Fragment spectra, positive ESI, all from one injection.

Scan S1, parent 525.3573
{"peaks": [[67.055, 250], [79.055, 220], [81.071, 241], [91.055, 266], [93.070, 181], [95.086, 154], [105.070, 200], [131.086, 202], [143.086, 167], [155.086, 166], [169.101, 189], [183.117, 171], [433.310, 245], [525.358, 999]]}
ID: Composition C33H49O5+; not identified further. CE 27.5.

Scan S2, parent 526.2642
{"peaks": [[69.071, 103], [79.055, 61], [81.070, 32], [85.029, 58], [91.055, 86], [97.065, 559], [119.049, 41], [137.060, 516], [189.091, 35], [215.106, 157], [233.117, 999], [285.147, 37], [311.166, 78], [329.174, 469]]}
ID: Fragment formulas: 233.117 C14H17O3+, 97.065 C6H9O+. Ion C26H40NO10+, likely [M+NH4]+ of C26H36O10; structure open. CE 27.5.

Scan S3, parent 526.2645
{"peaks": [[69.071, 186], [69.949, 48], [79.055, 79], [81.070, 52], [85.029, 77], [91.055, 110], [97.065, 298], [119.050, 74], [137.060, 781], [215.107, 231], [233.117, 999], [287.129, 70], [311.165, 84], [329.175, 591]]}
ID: Ion C26H40NO10+, likely [M+NH4]+ of C26H36O10; structure open. CE 27.5.

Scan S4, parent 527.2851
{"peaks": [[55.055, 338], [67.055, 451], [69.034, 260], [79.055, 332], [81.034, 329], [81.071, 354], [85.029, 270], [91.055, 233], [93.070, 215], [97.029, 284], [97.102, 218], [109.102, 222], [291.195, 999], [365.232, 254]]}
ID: Composition C27H43O10+; not identified further. CE 27.5.

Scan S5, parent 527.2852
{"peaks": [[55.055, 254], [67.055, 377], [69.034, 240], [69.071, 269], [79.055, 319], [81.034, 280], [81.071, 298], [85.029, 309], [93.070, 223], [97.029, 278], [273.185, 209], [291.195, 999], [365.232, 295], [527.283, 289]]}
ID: Assigned ions: 291.195 C18H27O3+, 79.055 C6H7+, 67.055 C5H7+. Composition C27H43O10+; not identified further. CE 27.5.

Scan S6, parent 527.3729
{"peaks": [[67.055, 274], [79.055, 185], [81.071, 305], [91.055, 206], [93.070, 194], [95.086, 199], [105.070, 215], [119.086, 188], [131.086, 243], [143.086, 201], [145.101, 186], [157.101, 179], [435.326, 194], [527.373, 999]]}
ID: Peaks explained: 81.071 C6H9+, 67.055 C5H7+. Composition C33H51O5+; not identified further. CE 27.5.

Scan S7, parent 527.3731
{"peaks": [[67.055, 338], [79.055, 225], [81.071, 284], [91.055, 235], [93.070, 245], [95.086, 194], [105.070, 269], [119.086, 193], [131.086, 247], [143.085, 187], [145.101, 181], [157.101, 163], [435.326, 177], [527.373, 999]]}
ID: Fragments: 81.071 C6H9+, 67.055 C5H7+. Composition C33H51O5+; not identified further. CE 27.5.

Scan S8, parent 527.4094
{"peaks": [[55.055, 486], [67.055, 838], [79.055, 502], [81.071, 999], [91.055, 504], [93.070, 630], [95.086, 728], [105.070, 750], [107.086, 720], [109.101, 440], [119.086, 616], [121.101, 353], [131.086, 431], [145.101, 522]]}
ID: Fragment formulas: 105.070 C8H9+, 81.071 C6H9+, 67.055 C5H7+. Composition C34H55O4+; not identified further. CE 27.5.

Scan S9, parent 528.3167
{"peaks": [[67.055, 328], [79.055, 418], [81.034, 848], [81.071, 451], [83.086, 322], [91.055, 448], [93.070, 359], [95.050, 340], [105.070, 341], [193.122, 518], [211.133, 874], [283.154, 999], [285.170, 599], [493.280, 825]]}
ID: Assigned ions: 283.154 C15H23O5+, 211.133 C12H19O3+. Ion C27H46NO9+, likely [M+NH4]+ of C27H42O9; structure open. CE 27.5.

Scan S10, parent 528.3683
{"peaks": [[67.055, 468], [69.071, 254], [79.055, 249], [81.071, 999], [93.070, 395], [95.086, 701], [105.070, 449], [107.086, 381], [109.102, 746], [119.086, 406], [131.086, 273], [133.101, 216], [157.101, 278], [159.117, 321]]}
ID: Peaks explained: 109.102 C8H13+, 95.086 C7H11+, 81.071 C6H9+, 67.055 C5H7+. Ion C32H50NO5+, likely [M+NH4]+ of C32H46O5; structure open. CE 27.5.

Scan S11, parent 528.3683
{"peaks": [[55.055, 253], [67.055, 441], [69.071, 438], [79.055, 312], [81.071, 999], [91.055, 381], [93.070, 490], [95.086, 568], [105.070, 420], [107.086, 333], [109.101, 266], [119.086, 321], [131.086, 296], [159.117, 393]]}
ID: Fragments: 95.086 C7H11+, 93.070 C7H9+, 81.071 C6H9+, 67.055 C5H7+. Ion C32H50NO5+, likely [M+NH4]+ of C32H46O5; structure open. CE 27.5.

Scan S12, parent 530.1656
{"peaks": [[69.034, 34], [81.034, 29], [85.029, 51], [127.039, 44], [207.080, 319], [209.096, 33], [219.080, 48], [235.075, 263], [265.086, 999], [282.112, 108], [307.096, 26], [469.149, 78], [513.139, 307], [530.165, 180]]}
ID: Assigned ions: 513.139 C26H25O11+, 265.086 C17H13O3+, 207.080 C15H11O+. Ion C26H28NO11+, likely [M+H]+ of C26H27NO11; structure open. CE 27.5.
Candidates for C26H27NO11 [M+H]+, with the chance of each: O=C(O)CC(=O)OCC1OC(Oc2ccc3c(c2)CC2NCCc4cc5c(c-3c42)OCO5)C(O)C(O)C1O (in silico), p=19%; none of these, p=81%

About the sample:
Organism listed for the study: Liriodendron chinense
MS platform: Q Exactive
Study: Reference metabolome of Liriodendron chinense, several tissues, redundant spectra removed
